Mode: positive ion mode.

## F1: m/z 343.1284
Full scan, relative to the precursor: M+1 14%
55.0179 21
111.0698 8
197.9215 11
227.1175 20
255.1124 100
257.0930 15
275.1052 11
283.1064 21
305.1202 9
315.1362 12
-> Ion formula C18H19N2O5+; adduct and structure open. Estimated probability 0.97. RT = 47 s Energy setting: 50.
Annotated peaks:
- m/z 55.0179 C3H3O+
- m/z 227.1175 C14H15N2O+ (C4H4O4 lost)
- m/z 255.1124 C15H15N2O2+ (C3H4O3 lost)

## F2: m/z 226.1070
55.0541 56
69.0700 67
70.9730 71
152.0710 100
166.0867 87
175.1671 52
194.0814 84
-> Ion formula C11H16NO4+; adduct and structure open. Estimated probability 0.95. RT = 53 s Energy setting: 50.
Annotated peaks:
- m/z 55.0541 C4H7+ (C7H9NO4 lost)
- m/z 69.0700 C5H9+ (C6H7NO4 lost)
- m/z 152.0710 C8H10NO2+ (C3H6O2 lost)
- m/z 166.0867 C9H12NO2+ (C2H4O2 lost)
- m/z 194.0814 C10H12NO3+ (CH4O lost)

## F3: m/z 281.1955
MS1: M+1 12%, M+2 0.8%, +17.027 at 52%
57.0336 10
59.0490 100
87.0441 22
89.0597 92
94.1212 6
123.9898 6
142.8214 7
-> Ion C13H29O6+, likely [M+H]+ of C13H28O6; structure open. Likely class: Organooxygen compounds. Estimated probability 0.94. RT = 54 s Energy setting: 50.
Annotated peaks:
- m/z 57.0336 C3H5O+
- m/z 59.0490 C3H7O+
- m/z 87.0441 C4H7O2+ (C9H22O4 lost)
- m/z 89.0597 C4H9O2+ (C9H20O4 lost)

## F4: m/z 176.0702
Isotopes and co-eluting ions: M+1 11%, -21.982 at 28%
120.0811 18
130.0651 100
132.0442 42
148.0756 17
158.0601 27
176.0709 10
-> Ion C10H10NO2+, likely [M+H]+ of C10H9NO2; structure open. Estimated probability 0.92. RT = 55 s Energy setting: 50.
Annotated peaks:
- m/z 120.0811 C8H10N+ (C2O2 lost)
- m/z 130.0651 C9H8N+ (CH2O2 lost)
- m/z 132.0442 C8H6NO+ (C2H4O lost)
- m/z 148.0756 C9H10NO+ (CO lost)
- m/z 158.0601 C10H8NO+ (H2O lost)
- m/z 176.0709 C10H10NO2+ precursor

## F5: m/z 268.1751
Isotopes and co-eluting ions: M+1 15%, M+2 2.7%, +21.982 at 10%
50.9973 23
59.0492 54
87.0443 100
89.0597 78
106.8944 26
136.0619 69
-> Ion C11H26NO6+, likely [M+NH4]+ of C11H22O6; structure open. Estimated probability 0.95. RT = 55 s Energy setting: 50.
Annotated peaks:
- m/z 59.0492 C3H7O+
- m/z 87.0443 C4H7O2+ (C7H19NO4 lost)
- m/z 89.0597 C4H9O2+ (C7H17NO4 lost)
Ranked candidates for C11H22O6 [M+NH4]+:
- COCCOCCOCCOCCOCC=O (0.33)
- methyl 3-[2-[2-(2-methoxyethoxy)ethoxy]ethoxy]propanoate, COCCOCCOCCOCCC(=O)OC (0.06)
- something else (0.61)

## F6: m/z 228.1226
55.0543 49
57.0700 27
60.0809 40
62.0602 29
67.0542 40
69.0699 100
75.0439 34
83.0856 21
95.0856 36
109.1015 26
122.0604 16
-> Ion formula C11H18NO4+; adduct and structure open. Estimated probability 1.00. RT = 55 s Energy setting: 50.
Annotated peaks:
- m/z 55.0543 C4H7+ (C7H11NO4 lost)
- m/z 57.0700 C4H9+ (C7H9NO4 lost)
- m/z 67.0542 C5H7+ (C6H11NO4 lost)
- m/z 69.0699 C5H9+ (C6H9NO4 lost)
- m/z 75.0439 C3H7O2+ (C8H11NO2 lost)
- m/z 83.0856 C6H11+ (C5H7NO4 lost)
- m/z 95.0856 C7H11+ (C4H7NO4 lost)
- m/z 109.1015 C8H13+ (C3H5NO4 lost)

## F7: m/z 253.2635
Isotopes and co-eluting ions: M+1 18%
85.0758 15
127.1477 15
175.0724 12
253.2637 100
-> Ion formula C16H33N2+; adduct and structure open. Estimated probability 0.94. RT = 86 s Energy setting: 50.
Annotated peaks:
- m/z 85.0758 C4H9N2+ (C12H24 lost)
- m/z 127.1477 C9H19+ (C7H14N2 lost)
- m/z 253.2637 C16H33N2+ precursor

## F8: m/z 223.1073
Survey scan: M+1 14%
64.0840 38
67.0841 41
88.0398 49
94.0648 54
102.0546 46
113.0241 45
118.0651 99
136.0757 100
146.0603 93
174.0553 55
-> Ion C11H15N2O3+, likely [M+H]+ of C11H14N2O3; structure open. Likely class: Organooxygen compounds. Estimated probability 0.93. RT = 101 s Energy setting: 50.
Annotated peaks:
- m/z 88.0398 C3H6NO2+ (C8H9NO lost)
- m/z 94.0648 C6H8N+ (C5H7NO3 lost)
- m/z 102.0546 C4H8NO2+ (C7H7NO lost)
- m/z 113.0241 C5H5O3+ (C6H10N2 lost)
- m/z 118.0651 C8H8N+ (C3H7NO3 lost)
- m/z 136.0757 C8H10NO+ (C3H5NO2 lost)
- m/z 146.0603 C9H8NO+ (C2H7NO2 lost)
- m/z 174.0553 C10H8NO2+ (CH7NO lost)
Ranked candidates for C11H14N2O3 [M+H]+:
- methyl 2-amino-4-(2-aminophenyl)-4-oxobutanoate, COC(=O)C(N)CC(=O)c1ccccc1N (in silico) (0.22)
- something else (0.78)

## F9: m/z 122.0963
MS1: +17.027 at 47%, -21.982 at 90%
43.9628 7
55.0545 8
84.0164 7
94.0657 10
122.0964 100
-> Ion C8H12N+, likely [M+H]+ of C8H11N; structure open. Estimated probability 0.92. RT = 106 s Energy setting: 50.
Annotated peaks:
- m/z 55.0545 C4H7+ (C4H5N lost)
- m/z 94.0657 C6H8N+ (C2H4 lost)
- m/z 122.0964 C8H12N+ precursor
Ranked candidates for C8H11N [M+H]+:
- N-ethylaniline, CCNc1ccccc1 (0.35)
- 2-Ethylaniline, CCc1ccccc1N (0.11)
- 4-ethylaniline, CCc1ccc(N)cc1 (0.10)
- something else (0.44)

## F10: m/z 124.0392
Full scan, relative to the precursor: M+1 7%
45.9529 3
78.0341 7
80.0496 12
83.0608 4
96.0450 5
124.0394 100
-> Ion C6H6NO2+, likely [M+H]+ of C6H5NO2; structure open. Likely class: Pyridines and derivatives. Estimated probability 0.92. RT = 174 s Energy setting: 50.
Annotated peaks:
- m/z 78.0341 C5H4N+ (CH2O2 lost)
- m/z 80.0496 C5H6N+ (CO2 lost)
- m/z 96.0450 C5H6NO+ (CO lost)
- m/z 124.0394 C6H6NO2+ precursor
Ranked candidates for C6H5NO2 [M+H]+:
- nicotinic acid, O=C(O)c1cccnc1 (0.49)
- Isonicotinic acid, O=C(O)c1ccncc1 (0.12)
- something else (0.39)

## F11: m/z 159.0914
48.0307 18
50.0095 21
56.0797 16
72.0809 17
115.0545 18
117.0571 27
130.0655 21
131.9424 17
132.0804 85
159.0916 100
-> Ion C10H11N2+, likely [M+H]+ of C10H10N2; structure open. Estimated probability 0.94. RT = 350 s Energy setting: 50.
Annotated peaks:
- m/z 115.0545 C9H7+ (CH4N2 lost)
- m/z 117.0571 C8H7N+•
- m/z 130.0655 C9H8N+ (CH3N lost)
- m/z 132.0804 C9H10N+ (HCN lost)
- m/z 159.0916 C10H11N2+ precursor

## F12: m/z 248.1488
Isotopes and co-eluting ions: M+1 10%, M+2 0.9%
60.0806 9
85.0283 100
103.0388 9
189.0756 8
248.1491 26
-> [M+H]+ of CAR 4:0;O, C11H21NO5 (rule-based lipid annotation). RT = 378 s Energy setting: 50.
Annotated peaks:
- m/z 60.0806 C3H10N+ (C8H12O5 lost)
- m/z 85.0283 C4H5O2+ (C7H17NO3 lost)
- m/z 103.0388 C4H7O3+ (C7H15NO2 lost)
- m/z 189.0756 C8H13O5+ (C3H9N lost)
- m/z 248.1491 C11H22NO5+ precursor

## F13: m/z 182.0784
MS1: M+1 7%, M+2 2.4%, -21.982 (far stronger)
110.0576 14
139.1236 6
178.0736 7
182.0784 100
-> Ion formula C7H13NNaO3+; adduct and structure open. Estimated probability 0.93. RT = 419 s Energy setting: 50.
Annotated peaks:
- m/z 110.0576 C4H9NNaO+ (C3H4O2 lost)
- m/z 182.0784 C7H13NNaO3+ precursor

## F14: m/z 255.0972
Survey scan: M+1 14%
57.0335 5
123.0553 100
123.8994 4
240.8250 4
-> Ion formula C11H15N2O5+; adduct and structure open. Estimated probability 0.95. RT = 443 s Energy setting: 50.
Annotated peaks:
- m/z 57.0335 C3H5O+ (C8H10N2O4 lost)
- m/z 123.0553 C6H7N2O+ (C5H8O4 lost)

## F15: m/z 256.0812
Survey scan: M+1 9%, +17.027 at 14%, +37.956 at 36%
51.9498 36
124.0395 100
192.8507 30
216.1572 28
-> Ion formula C11H14NO6+; adduct and structure open. Estimated probability 0.95. RT = 474 s Energy setting: 50.
Annotated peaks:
- m/z 124.0395 C6H6NO2+ (C5H8O4 lost)
Ranked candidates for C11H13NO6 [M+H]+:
- ribosylnicotinic acid, O=C([O-])c1ccc[n+](C2OC(CO)C(O)C2O)c1 (0.38)
- O=C(OC1OC(CO)C(O)C1O)c1cccnc1 (0.03)
- something else (0.59)

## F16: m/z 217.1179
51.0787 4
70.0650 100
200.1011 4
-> Ion formula C9H17N2O4+; adduct and structure open. Likely class: Carboxylic acids and derivatives. Estimated probability 0.98. RT = 552 s Energy setting: 50.
Annotated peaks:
- m/z 70.0650 C4H8N+ (C5H9NO4 lost)
Ranked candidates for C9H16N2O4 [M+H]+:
- 2,5-Bis(acetylamino)pentanoic acid, CC(=O)NCCCC(NC(C)=O)C(=O)O (0.34)
- something else (0.66)

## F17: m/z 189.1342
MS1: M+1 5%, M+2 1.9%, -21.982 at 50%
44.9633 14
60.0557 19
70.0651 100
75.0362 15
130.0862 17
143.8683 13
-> Ion C7H17N4O2+, likely [M+H]+ of C7H16N4O2; structure open. Likely class: Carboxylic acids and derivatives. Estimated probability 0.97. RT = 630 s Energy setting: 50.
Annotated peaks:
- m/z 70.0651 C4H8N+ (C3H9N3O2 lost)
- m/z 130.0862 C6H12NO2+ (CH5N3 lost)
Ranked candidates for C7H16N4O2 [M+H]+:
- Arginine methyl ester, COC(=O)C(N)CCCN=C(N)N (0.22)
- something else (0.78)

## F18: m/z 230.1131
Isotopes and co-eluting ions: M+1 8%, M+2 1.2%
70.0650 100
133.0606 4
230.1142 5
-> Ion formula C9H16N3O4+; adduct and structure open. Likely class: Carboxylic acids and derivatives. Estimated probability 0.97. RT = 639 s Energy setting: 50.
Annotated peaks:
- m/z 70.0650 C4H8N+ (C5H8N2O4 lost)
- m/z 230.1142 C9H16N3O4+ precursor
Ranked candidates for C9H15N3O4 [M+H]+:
- Pro-Gly-Gly, O=C(O)CNC(=O)CNC(=O)C1CCCN1 (0.41)
- something else (0.59)

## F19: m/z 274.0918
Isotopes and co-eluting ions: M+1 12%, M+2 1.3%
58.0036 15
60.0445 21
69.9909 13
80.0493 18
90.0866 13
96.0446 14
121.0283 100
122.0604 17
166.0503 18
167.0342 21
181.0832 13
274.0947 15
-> Ion formula C11H16NO7+; adduct and structure open. Likely class: Carboxylic acids and derivatives. Estimated probability 1.00. RT = 645 s Energy setting: 50.
Annotated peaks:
- m/z 60.0445 C2H6NO+
- m/z 80.0493 C5H6N+ (C6H10O7 lost)
- m/z 96.0446 C5H6NO+ (C6H10O6 lost)
- m/z 121.0283 C7H5O2+ (C4H11NO5 lost)
- m/z 122.0604 C7H8NO+ (C4H8O6 lost)
- m/z 166.0503 C8H8NO3+ (C3H8O4 lost)
- m/z 167.0342 C8H7O4+ (C3H9NO3 lost)
- m/z 274.0947 C11H16NO7+ precursor
Ranked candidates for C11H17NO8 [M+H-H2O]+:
- 5-N-Acetyl-2-deoxy-2,3-didehydro-neuraminic acid, CC(=O)NC1C(O)C=C(C(=O)O)OC1C(O)C(O)CO (0.30)
- something else (0.70)

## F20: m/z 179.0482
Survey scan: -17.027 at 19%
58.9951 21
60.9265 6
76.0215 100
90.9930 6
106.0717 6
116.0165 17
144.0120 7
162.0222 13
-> Tentative: Cys-gly (C5H10N2O3S, [M+H]+), NC(CS)C(O)=NCC(=O)O, or a close isomer. Belongs to Organic acids and derivatives / Carboxylic acids and derivatives. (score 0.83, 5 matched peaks). RT = 681 s Energy setting: 50.
Annotated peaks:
- m/z 58.9951 C2H3S+ (C3H8N2O3 lost)
- m/z 76.0215 C2H6NS+ (C3H5NO3 lost)
- m/z 116.0165 C4H6NOS+ (CH5NO2 lost)
- m/z 144.0120 C5H6NO2S+ (H2O + NH3 lost)
- m/z 162.0222 C5H8NO3S+ (NH3 lost)

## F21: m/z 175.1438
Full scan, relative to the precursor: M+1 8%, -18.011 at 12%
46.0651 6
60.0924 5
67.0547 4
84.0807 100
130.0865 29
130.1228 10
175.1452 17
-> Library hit: N6,N6-Dimethyllysine; C8H18N2O2; [M+H]+; CN(C)CCCCC(N)C(=O)O. Class: Organic acids and derivatives > Carboxylic acids and derivatives. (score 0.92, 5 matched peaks). RT = 726 s Energy setting: 50.
Annotated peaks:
- m/z 46.0651 C2H8N+ (C6H11NO2 lost)
- m/z 67.0547 C5H7+ (C3H12N2O2 lost)
- m/z 84.0807 C5H10N+ (C3H9NO2 lost)
- m/z 130.0865 C6H12NO2+ (C2H7N lost)
- m/z 130.1228 C7H16NO+ (CH3NO lost)
- m/z 175.1452 C8H19N2O2+ precursor

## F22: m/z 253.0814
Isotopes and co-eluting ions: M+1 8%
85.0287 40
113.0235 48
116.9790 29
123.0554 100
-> Ion formula C11H13N2O5+; adduct and structure open. Estimated probability 0.99. RT = 743 s Energy setting: 50.
Annotated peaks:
- m/z 85.0287 C4H5O2+ (C7H8N2O3 lost)
- m/z 113.0235 C5H5O3+ (C6H8N2O2 lost)
- m/z 123.0554 C6H7N2O+ (C5H6O4 lost)

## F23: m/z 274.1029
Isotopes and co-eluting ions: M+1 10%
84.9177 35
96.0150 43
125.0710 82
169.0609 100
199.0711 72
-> Tentative composition C10H16N3O6+. Estimated probability 0.79. RT = 753 s Energy setting: 50.
Annotated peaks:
- m/z 125.0710 C6H9N2O+ (C4H7NO5 lost)
- m/z 169.0609 C7H9N2O3+ (C3H7NO3 lost)
- m/z 199.0711 C8H11N2O4+ (C2H5NO2 lost)

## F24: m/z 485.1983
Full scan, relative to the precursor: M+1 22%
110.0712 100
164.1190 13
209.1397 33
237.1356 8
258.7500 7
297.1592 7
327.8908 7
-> Ion C19H29N6O9+, likely [M+H]+ of C19H28N6O9; structure open. Likely class: Polypeptides. Estimated probability 0.98. RT = 803 s Energy setting: 50.
Annotated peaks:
- m/z 110.0712 C5H8N3+
- m/z 164.1190 C9H14N3+
- m/z 209.1397 C10H17N4O+
Ranked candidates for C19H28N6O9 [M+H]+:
- CC(C)C(NC(=O)C(N)Cc1cnc[nH]1)C(=O)NC(CC(=O)O)C(=O)NC(CC(=O)O)C(=O)O (in silico) (0.14)
- something else (0.86)

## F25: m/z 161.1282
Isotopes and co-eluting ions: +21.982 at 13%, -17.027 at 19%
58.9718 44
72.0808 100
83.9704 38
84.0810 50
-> Ion formula C7H17N2O2+; adduct and structure open. Likely class: Carboxylic acids and derivatives. Estimated probability 1.00. RT = 805 s Energy setting: 50.
Annotated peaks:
- m/z 72.0808 C4H10N+ (C3H7NO2 lost)
- m/z 84.0810 C5H10N+ (C2H7NO2 lost)

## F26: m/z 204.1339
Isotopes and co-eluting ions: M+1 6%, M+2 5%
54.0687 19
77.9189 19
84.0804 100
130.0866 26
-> Ion formula C8H18N3O3+; adduct and structure open. Likely class: Carboxylic acids and derivatives. Estimated probability 0.92. RT = 858 s Energy setting: 50.
Annotated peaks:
- m/z 84.0804 C5H10N+ (C3H8N2O3 lost)
- m/z 130.0866 C6H12NO2+ (C2H6N2O lost)
Ranked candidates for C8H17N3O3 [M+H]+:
- GK dipeptide, NCCCCC(NC(=O)CN)C(=O)O (0.28)
- N(6)-carbamoylmethyllysine, NC(=O)CNCCCCC(N)C(=O)O (0.04)
- lysylglycine, NCCCCC(N)C(=O)NCC(=O)O (0.04)
- something else (0.64)

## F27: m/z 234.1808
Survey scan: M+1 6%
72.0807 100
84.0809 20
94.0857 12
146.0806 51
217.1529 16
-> Ion C10H24N3O3+, likely [M+H]+ of C10H23N3O3; structure open. Estimated probability 0.96. RT = 878 s Energy setting: 50.
Annotated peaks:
- m/z 72.0807 C4H10N+ (C6H14N2O3 lost)
- m/z 84.0809 C5H10N+ (C5H14N2O3 lost)
- m/z 146.0806 C6H12NO3+ (C4H12N2 lost)
Ranked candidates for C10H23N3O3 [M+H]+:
- NCCCCNCCCNC(=O)C(O)CO (in silico) (0.17)
- NCCCNCCCCNC(=O)C(O)CO (in silico) (0.05)
- something else (0.78)

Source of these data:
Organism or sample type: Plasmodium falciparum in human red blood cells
Instrument: Thermo Orbitrap Exploris 240
Treatment: vehicle (DMSO)
Strain: PfD7-GFP
Material: red blood cells
Health: infected
Time: 12 h
Sample: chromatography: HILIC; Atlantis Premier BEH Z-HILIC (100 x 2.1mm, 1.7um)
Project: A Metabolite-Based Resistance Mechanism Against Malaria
